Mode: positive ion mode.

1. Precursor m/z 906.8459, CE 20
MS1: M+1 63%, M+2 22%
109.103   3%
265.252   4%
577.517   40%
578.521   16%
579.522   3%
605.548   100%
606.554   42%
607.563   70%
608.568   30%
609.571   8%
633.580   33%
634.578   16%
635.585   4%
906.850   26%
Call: Lipid: TG 54:1 (C57H108O6, [M+NH4]+). tR 10.1 min.
Peak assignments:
- m/z 577.517 C37H69O4+
- m/z 605.548 C39H73O4+
- m/z 607.563 C39H75O4+
- m/z 633.580 C41H77O4+
- m/z 634.578 C40H76NO4+
- m/z 906.850 precursor

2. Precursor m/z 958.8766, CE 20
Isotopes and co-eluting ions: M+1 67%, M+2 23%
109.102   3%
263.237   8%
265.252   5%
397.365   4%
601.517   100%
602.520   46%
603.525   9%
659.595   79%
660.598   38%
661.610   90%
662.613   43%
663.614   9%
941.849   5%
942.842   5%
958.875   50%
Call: Level 3: TG 58:3 | C61H112O6 | [M+NH4]+. Only the total of carbons and double bonds is known. tR 10.3 min.
Peak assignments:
- m/z 263.237 C18H31O+
- m/z 265.252 C18H33O+
- m/z 601.517 C39H69O4+
- m/z 659.595 C43H79O4+
- m/z 661.610 C43H81O4+
- m/z 941.849 C61H113O6+
- m/z 958.875 precursor

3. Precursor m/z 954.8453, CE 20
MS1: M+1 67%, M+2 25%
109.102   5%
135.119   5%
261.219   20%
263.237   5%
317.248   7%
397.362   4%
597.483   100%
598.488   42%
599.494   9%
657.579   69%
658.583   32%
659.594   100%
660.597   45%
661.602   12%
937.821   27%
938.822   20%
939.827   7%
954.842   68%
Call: Level 3: TG 58:5 | C61H108O6 | [M+NH4]+. tR 9.6 min.
Peak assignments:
- m/z 109.102 C8H13+
- m/z 263.237 C18H31O+
- m/z 317.248 C21H33O2+
- m/z 657.579 C43H77O4+
- m/z 659.594 C43H79O4+
- m/z 937.821 C61H109O6+
- m/z 938.822 C60H108NO6+
- m/z 954.842 precursor

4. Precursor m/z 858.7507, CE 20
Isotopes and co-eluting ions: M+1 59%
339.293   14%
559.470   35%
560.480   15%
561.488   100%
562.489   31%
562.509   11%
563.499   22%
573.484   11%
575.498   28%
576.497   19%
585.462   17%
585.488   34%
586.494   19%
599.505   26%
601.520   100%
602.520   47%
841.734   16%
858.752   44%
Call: Lipid: TG 51:4 (C54H96O6, [M+NH4]+). tR 8.3 min.
Peak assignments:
- m/z 339.293 C24H37N+•
- m/z 559.470 C36H63O4+
- m/z 560.480 C36H64O4+•
- m/z 561.488 C36H65O4+
- m/z 573.484 C37H65O4+
- m/z 576.497 C36H66NO4+
- m/z 585.488 C38H65O4+
- m/z 586.494 C38H66O4+•
- m/z 599.505 C39H67O4+
- m/z 601.520 C39H69O4+
- m/z 858.752 precursor

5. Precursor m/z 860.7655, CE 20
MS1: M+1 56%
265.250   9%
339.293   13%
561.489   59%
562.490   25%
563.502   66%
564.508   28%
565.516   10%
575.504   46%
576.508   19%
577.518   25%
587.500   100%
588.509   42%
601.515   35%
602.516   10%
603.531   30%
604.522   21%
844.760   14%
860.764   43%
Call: Lipid: TG 51:3 (C54H98O6, [M+NH4]+). tR 8.7 min.
Peak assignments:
- m/z 339.293 C24H37N+•
- m/z 561.489 C36H65O4+
- m/z 563.502 C36H67O4+
- m/z 565.516 C36H69O4+
- m/z 575.504 C37H67O4+
- m/z 577.518 C37H69O4+
- m/z 587.500 C38H67O4+
- m/z 588.509 C38H68O4+•
- m/z 601.515 C39H69O4+
- m/z 602.516 C38H68NO4+
- m/z 603.531 C39H71O4+
- m/z 860.764 precursor

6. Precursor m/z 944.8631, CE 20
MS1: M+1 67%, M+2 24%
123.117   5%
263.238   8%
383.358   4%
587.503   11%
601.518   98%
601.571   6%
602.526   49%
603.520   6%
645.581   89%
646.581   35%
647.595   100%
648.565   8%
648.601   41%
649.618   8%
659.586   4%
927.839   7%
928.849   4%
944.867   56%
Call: Composition C60H114NO6+; not identified further. Likely class: Glycerolipids. tR 10.1 min.
Peak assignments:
- m/z 123.117 C9H15+
- m/z 263.238 C18H31O+
- m/z 587.503 C38H67O4+
- m/z 601.518 C39H69O4+
- m/z 602.526 C39H70O4+•
- m/z 645.581 C42H77O4+
- m/z 646.581 C41H76NO4+
- m/z 647.595 C42H79O4+
- m/z 927.839 C60H111O6+
- m/z 944.867 precursor

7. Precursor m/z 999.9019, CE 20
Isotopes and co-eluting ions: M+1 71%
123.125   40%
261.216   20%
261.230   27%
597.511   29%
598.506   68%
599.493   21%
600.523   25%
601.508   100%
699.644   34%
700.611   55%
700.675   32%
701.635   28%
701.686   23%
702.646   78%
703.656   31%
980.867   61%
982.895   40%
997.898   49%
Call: Composition C63H119N2O6+; not identified further. Another ion of the same compound would help confirm this. tR 10.4 min.
Peak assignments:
- m/z 261.216 C13H29N2O3+
- m/z 597.511 C36H69O6+
- m/z 598.506 C35H68NO6+
- m/z 599.493 C38H65NO4+•
- m/z 601.508 C38H67NO4+•
- m/z 699.644 C45H83N2O3+
- m/z 700.611 C44H80N2O4+•
- m/z 700.675 C47H88O3+•
- m/z 701.635 C45H83NO4+•

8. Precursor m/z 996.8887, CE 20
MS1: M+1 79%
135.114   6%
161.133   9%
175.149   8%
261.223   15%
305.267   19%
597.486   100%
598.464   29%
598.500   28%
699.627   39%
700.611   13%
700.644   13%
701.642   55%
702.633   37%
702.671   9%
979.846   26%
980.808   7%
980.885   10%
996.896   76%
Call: Lipid: TG 61:5 (C64H114O6, [M+NH4]+). Only the total of carbons and double bonds is known. tR 10.4 min.
Peak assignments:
- m/z 161.133 C12H17+
- m/z 305.267 C17H37O4+
- m/z 597.486 C39H65O4+
- m/z 699.627 C46H83O4+
- m/z 700.644 C42H86NO6+
- m/z 701.642 C46H85O4+
- m/z 996.896 precursor

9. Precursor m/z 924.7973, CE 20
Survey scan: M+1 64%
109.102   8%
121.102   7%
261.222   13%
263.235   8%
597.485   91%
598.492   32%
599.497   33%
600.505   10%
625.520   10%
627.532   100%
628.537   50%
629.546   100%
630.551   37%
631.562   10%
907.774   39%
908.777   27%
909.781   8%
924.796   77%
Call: Lipid: TG 56:6 (C59H102O6, [M+NH4]+). Only the total of carbons and double bonds is known. tR 8.7 min.
Peak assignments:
- m/z 109.102 C8H13+
- m/z 121.102 C9H13+
- m/z 261.222 C18H29O+
- m/z 597.485 C39H65O4+
- m/z 625.520 C41H69O4+
- m/z 627.532 C41H71O4+
- m/z 629.546 C41H73O4+
- m/z 907.774 C59H103O6+
- m/z 924.796 precursor

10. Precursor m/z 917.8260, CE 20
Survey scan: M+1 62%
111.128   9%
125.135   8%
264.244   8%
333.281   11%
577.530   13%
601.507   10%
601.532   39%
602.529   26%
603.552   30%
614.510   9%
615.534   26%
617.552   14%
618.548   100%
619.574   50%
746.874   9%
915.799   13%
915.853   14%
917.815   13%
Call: Composition C57H109N2O6+; not identified further. Another ion of the same compound would help confirm this. tR 9.2 min.
Peak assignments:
- m/z 577.530 C36H69N2O3+
- m/z 601.507 C38H67NO4+•
- m/z 601.532 C38H69N2O3+
- m/z 602.529 C39H70O4+•
- m/z 617.552 C40H73O4+
- m/z 618.548 C39H72NO4+
- m/z 619.574 C39H75N2O3+

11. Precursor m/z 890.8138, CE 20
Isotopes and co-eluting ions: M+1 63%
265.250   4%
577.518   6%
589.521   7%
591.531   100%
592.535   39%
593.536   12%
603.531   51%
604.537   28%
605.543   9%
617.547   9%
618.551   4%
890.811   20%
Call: [M+NH4]+ of TG 53:2, C56H104O6 (rule-based lipid annotation). tR 9.5 min.
Peak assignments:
- m/z 577.518 C37H69O4+
- m/z 589.521 C38H69O4+
- m/z 591.531 C38H71O4+
- m/z 603.531 C39H71O4+
- m/z 617.547 C40H73O4+
- m/z 890.811 precursor

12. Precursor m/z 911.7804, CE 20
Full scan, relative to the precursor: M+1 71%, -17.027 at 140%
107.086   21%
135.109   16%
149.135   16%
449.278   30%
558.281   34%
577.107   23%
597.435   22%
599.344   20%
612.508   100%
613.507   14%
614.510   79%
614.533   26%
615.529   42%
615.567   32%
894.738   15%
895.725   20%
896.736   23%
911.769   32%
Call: Composition C57H103N2O6+; not identified further. Another ion of the same compound would help confirm this. tR 8.2 min.
Peak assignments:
- m/z 107.086 C8H11+
- m/z 597.435 C37H59NO5+•
- m/z 613.507 C39H67NO4+•
- m/z 614.510 C39H68NO4+
- m/z 614.533 C36H72NO6+
- m/z 615.529 C35H71N2O6+
- m/z 615.567 C36H75N2O5+

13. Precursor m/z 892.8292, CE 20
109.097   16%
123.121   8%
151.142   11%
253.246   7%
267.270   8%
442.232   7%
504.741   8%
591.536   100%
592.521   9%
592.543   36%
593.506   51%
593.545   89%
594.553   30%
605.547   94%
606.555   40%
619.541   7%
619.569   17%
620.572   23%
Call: Level 3: TG 53:1 | C56H106O6 | [M+NH4]+. tR 9.9 min.
Peak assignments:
- m/z 267.270 C18H35O+
- m/z 591.536 C38H71O4+
- m/z 605.547 C39H73O4+
- m/z 619.569 C40H75O4+

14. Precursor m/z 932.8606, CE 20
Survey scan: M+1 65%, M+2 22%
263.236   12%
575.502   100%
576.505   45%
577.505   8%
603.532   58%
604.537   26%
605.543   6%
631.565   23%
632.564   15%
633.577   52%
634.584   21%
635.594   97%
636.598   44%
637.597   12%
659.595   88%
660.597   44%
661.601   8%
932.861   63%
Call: Composition C59H114NO6+; not identified further. Likely class: Glycerolipids. tR 10.3 min.
Peak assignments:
- m/z 263.236 C18H31O+
- m/z 575.502 C37H67O4+
- m/z 603.532 C39H71O4+
- m/z 631.565 C41H75O4+
- m/z 632.564 C40H74NO4+
- m/z 635.594 C41H79O4+
- m/z 659.595 C43H79O4+
- m/z 932.861 precursor

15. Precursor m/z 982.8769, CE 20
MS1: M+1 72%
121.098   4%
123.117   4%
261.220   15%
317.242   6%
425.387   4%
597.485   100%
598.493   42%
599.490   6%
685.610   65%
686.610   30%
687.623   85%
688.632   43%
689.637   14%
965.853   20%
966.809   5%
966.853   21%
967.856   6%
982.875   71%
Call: Composition C63H116NO6+; not identified further. Likely class: Glycerolipids. tR 10.1 min.
Peak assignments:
- m/z 261.220 C18H29O+
- m/z 597.485 C39H65O4+
- m/z 598.493 C39H66O4+•
- m/z 685.610 C45H81O4+
- m/z 686.610 C44H80NO4+
- m/z 688.632 C45H84O4+•
- m/z 965.853 C63H113O6+
- m/z 966.853 C62H112NO6+
- m/z 982.875 precursor

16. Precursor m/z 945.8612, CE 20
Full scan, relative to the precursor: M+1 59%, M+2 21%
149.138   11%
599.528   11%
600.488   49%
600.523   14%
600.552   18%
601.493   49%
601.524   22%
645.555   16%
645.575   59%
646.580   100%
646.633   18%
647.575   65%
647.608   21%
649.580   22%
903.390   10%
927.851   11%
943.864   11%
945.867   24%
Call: Composition C59H113N2O6+; not identified further. Another ion of the same compound would help confirm this. tR 9.8 min.
Peak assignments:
- m/z 645.555 C40H73N2O4+
- m/z 645.575 C37H77N2O6+
- m/z 646.580 C41H76NO4+
- m/z 647.575 C40H75N2O4+
- m/z 647.608 C41H79N2O3+
- m/z 649.580 C41H77O5+
- m/z 927.851 C59H111N2O5+

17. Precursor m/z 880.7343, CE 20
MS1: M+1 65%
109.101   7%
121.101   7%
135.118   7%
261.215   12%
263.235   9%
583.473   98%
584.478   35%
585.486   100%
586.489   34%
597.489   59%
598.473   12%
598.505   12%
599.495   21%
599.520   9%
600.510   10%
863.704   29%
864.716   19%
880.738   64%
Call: Composition C56H98NO6+; not identified further. Likely class: Glycerolipids. tR 7.8 min.
Peak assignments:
- m/z 109.101 C8H13+
- m/z 121.101 C9H13+
- m/z 263.235 C18H31O+
- m/z 583.473 C38H63O4+
- m/z 585.486 C38H65O4+
- m/z 597.489 C39H65O4+
- m/z 598.505 C35H68NO6+
- m/z 864.716 C56H96O6+•
- m/z 880.738 precursor

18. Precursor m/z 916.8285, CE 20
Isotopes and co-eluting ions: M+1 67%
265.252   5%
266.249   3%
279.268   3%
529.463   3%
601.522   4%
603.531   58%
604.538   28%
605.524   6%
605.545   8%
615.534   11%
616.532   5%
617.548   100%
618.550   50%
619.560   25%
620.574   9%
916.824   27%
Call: Composition C58H110NO6+; not identified further. Likely class: Glycerolipids. tR 9.5 min.
Peak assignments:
- m/z 265.252 C18H33O+
- m/z 601.522 C39H69O4+
- m/z 603.531 C39H71O4+
- m/z 615.534 C40H71O4+
- m/z 616.532 C39H70NO4+
- m/z 617.548 C40H73O4+
- m/z 618.550 C39H72NO4+
- m/z 916.824 precursor

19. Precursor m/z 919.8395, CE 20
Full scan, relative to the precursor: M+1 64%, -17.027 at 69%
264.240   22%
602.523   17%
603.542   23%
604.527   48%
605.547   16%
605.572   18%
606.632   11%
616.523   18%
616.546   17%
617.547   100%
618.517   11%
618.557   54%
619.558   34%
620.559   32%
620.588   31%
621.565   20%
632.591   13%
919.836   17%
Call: Composition C57H111N2O6+; not identified further. Another ion of the same compound would help confirm this. tR 9.6 min.
Peak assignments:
- m/z 604.527 C38H70NO4+
- m/z 616.546 C40H72O4+•
- m/z 619.558 C35H75N2O6+
- m/z 620.559 C39H74NO4+
- m/z 919.836 precursor

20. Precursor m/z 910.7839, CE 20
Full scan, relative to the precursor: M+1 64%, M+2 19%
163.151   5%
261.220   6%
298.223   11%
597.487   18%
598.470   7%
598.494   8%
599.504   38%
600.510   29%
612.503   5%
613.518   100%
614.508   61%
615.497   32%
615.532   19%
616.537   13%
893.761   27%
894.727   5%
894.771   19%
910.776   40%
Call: triacylglycerol; TG 55:6; C58H100O6; [M+NH4]+. tR 8.5 min.
Peak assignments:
- m/z 261.220 C18H29O+
- m/z 597.487 C39H65O4+
- m/z 599.504 C39H67O4+
- m/z 600.510 C39H68O4+•
- m/z 613.518 C40H69O4+
- m/z 615.497 C39H67O5+
- m/z 615.532 C40H71O4+
- m/z 893.761 C58H101O6+
- m/z 894.771 C58H102O6+•
- m/z 910.776 precursor

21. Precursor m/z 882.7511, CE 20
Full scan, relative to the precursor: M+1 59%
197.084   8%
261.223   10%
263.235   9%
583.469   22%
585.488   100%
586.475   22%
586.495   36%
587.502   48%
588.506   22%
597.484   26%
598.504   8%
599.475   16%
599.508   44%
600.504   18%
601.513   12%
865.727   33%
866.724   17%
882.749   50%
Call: Composition C56H100NO6+; not identified further. tR 8.1 min.
Peak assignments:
- m/z 261.223 C18H29O+
- m/z 583.469 C38H63O4+
- m/z 585.488 C38H65O4+
- m/z 586.495 C38H66O4+•
- m/z 587.502 C38H67O4+
- m/z 598.504 C35H68NO6+
- m/z 865.727 C56H97O6+
- m/z 866.724 C55H96NO6+
- m/z 882.749 precursor

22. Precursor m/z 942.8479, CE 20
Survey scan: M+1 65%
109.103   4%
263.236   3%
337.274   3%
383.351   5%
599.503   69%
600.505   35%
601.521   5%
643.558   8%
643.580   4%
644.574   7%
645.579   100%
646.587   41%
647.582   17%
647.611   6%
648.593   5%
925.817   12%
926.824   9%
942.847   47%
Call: Level 3: TG 57:4 | C60H108O6 | [M+NH4]+. Sum composition; the individual chains are not resolved. tR 9.7 min.
Peak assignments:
- m/z 383.351 C24H47O3+
- m/z 599.503 C39H67O4+
- m/z 601.521 C39H69O4+
- m/z 645.579 C42H77O4+
- m/z 646.587 C42H78O4+•
- m/z 648.593 C41H78NO4+
- m/z 925.817 C60H109O6+
- m/z 942.847 precursor

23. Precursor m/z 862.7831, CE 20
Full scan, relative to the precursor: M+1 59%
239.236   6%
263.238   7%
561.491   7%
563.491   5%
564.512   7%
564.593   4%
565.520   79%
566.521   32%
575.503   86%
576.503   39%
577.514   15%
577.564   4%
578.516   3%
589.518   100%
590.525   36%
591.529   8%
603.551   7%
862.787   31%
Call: triacylglycerol; TG 51:2; C54H100O6; [M+NH4]+. Only the total of carbons and double bonds is known. tR 9.0 min.
Peak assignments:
- m/z 239.236 C16H31O+
- m/z 263.238 C18H31O+
- m/z 561.491 C36H65O4+
- m/z 565.520 C36H69O4+
- m/z 575.503 C37H67O4+
- m/z 589.518 C38H69O4+
- m/z 590.525 C38H70O4+•
- m/z 862.787 precursor

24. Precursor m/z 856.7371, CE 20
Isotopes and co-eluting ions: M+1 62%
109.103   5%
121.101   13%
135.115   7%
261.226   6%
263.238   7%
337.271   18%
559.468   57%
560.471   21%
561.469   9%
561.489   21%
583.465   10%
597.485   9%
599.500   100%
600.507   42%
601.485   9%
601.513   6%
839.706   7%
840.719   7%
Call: Level 3: TG 51:5 | C54H94O6 | [M+NH4]+. Sum composition; the individual chains are not resolved. tR 8.0 min.
Peak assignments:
- m/z 121.101 C9H13+
- m/z 263.238 C18H31O+
- m/z 561.489 C36H65O4+
- m/z 597.485 C39H65O4+
- m/z 599.500 C39H67O4+
- m/z 601.485 C38H65O5+

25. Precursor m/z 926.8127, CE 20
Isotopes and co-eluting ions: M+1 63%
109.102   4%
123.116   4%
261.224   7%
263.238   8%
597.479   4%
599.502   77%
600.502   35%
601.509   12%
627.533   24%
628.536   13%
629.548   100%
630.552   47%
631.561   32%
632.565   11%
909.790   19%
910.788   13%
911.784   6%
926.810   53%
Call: Precursor ion composition C59H108NO6+; no structure assigned. tR 9.1 min.
Peak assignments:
- m/z 263.238 C18H31O+
- m/z 599.502 C39H67O4+
- m/z 600.502 C38H66NO4+
- m/z 627.533 C41H71O4+
- m/z 629.548 C41H73O4+
- m/z 909.790 C59H105O6+
- m/z 910.788 C58H104NO6+
- m/z 926.810 precursor

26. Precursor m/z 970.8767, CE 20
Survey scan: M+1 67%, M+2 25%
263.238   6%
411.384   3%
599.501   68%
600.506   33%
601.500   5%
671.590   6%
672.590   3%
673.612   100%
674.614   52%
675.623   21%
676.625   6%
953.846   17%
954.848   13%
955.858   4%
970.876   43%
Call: triacylglycerol; TG 59:4; C62H112O6; [M+NH4]+. Only the total of carbons and double bonds is known. tR 10.2 min.
Peak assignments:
- m/z 263.238 C18H31O+
- m/z 599.501 C39H67O4+
- m/z 673.612 C44H81O4+
- m/z 954.848 C61H112NO6+
- m/z 970.876 precursor

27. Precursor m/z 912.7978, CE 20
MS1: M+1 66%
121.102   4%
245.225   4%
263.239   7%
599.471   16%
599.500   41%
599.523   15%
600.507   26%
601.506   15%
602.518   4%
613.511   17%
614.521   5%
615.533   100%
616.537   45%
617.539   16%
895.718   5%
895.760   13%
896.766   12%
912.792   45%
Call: Level 3: TG 55:5 | C58H102O6 | [M+NH4]+. tR 8.8 min.
Peak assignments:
- m/z 245.225 C18H29+
- m/z 599.523 C36H71O6+
- m/z 601.506 C38H67NO4+•
- m/z 602.518 C38H68NO4+
- m/z 615.533 C40H71O4+
- m/z 896.766 C57H102NO6+
- m/z 912.792 precursor

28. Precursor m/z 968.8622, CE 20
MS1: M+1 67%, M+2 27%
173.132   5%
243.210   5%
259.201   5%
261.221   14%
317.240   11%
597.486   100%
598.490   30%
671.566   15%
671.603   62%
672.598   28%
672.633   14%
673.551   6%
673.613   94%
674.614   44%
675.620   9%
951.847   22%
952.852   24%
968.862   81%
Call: Composition C62H114NO6+; not identified further. Likely class: Glycerolipids. tR 9.9 min.
Peak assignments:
- m/z 173.132 C13H17+
- m/z 243.210 C18H27+
- m/z 261.221 C18H29O+
- m/z 597.486 C39H65O4+
- m/z 672.633 C44H82NO3+
- m/z 673.613 C44H81O4+
- m/z 968.862 precursor

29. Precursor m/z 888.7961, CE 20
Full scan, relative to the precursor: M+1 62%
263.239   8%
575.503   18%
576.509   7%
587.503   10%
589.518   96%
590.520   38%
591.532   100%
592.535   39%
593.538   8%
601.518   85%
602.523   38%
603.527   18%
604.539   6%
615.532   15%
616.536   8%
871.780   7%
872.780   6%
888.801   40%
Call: Level 3: TG 53:3 | C56H102O6 | [M+NH4]+. Only the total of carbons and double bonds is known. tR 9.1 min.
Peak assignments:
- m/z 263.239 C18H31O+
- m/z 575.503 C37H67O4+
- m/z 587.503 C38H67O4+
- m/z 589.518 C38H69O4+
- m/z 591.532 C38H71O4+
- m/z 601.518 C39H69O4+
- m/z 615.532 C40H71O4+
- m/z 871.780 C56H103O6+
- m/z 888.801 precursor

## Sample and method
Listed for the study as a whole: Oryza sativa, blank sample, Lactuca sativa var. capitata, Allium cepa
Acquired on: Waters Xevo G2 Q-Tof
Run details: organism: Glycine max; cultivar: Tanbaguro; tissue: seed
Data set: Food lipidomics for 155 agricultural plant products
